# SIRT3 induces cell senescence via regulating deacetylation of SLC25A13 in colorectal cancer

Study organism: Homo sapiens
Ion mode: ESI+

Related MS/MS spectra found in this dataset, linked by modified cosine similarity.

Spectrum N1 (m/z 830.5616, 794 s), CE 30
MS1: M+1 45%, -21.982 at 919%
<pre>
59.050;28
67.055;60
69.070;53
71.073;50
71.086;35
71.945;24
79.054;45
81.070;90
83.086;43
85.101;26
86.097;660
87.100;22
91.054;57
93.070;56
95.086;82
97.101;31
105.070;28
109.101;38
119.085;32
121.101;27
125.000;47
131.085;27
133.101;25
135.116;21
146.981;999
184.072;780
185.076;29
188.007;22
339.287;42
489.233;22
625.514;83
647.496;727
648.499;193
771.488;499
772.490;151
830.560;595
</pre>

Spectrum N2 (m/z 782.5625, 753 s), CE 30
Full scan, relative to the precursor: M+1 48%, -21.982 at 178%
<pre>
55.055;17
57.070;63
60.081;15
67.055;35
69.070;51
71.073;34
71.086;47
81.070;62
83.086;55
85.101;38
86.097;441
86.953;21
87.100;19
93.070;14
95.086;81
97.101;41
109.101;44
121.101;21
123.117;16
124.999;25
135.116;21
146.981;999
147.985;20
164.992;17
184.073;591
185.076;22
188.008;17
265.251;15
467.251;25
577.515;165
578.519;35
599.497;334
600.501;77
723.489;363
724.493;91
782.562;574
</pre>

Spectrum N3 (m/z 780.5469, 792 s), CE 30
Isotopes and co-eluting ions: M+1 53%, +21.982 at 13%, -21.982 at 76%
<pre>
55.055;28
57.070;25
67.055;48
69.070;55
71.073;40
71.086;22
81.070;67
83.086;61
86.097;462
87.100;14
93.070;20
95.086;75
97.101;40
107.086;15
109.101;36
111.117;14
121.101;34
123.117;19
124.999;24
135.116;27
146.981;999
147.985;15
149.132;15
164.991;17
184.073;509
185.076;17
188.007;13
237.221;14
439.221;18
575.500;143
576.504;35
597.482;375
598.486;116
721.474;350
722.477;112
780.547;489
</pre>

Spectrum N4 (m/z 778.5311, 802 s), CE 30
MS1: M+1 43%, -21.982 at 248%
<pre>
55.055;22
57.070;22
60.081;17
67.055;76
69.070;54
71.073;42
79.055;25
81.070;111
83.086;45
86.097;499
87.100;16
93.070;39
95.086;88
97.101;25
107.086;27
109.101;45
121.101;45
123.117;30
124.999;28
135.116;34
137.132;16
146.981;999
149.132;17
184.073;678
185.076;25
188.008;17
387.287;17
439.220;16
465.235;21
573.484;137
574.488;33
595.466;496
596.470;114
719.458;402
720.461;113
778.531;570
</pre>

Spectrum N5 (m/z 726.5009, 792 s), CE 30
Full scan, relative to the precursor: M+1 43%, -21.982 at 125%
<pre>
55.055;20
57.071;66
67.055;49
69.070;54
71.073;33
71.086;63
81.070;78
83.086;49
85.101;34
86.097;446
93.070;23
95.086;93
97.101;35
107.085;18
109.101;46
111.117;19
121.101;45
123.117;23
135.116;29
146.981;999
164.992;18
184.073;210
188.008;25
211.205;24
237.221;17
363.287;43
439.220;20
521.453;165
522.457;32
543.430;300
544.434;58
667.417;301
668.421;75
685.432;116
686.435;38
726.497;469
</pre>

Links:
N2 vs N3: delta m/z 2.016, +H2
N3 vs N4: delta m/z 2.016, +H2
N1 vs N3: delta m/z 50.015, +C4H2
N3 vs N5: delta m/z 54.046, +C4H6

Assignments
N3: Main product ions: 575.500 C35H68NaO4+, 146.981 C2H5NaO4P+, 86.097 C5H12N+. C42H80NNaO8P+; most likely C42H80NO8P as [M+Na]+. No structure assigned. Class: Glycerophospholipids.
N2: Ion formula probably C42H82NNaO8P+.
N4: C42H78NNaO8P+; most likely C42H78NO8P as [M+Na]+. No structure assigned. Class: Glycerophospholipids.
N1: Fragment formulas: 146.981 C2H5NaO4P+, 86.097 C5H12N+. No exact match. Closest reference: PC 36:4 ([M+Na]+ 804.5514), shifted by +26.0157 (+C2H2). Likely C46H82NO8P, observed as [M+Na]+. Treat the relationship as a lead only.
N5: Fragment formulas: 521.453 C31H62NaO4+, 146.981 C2H5NaO4P+, 95.086 C7H11+, 86.097 C5H12N+, 81.070 C6H9+, 57.071 C4H9+. Lipid PC 30:1 (C38H74NO8P, [M+Na]+); chains and positions are not fixed.
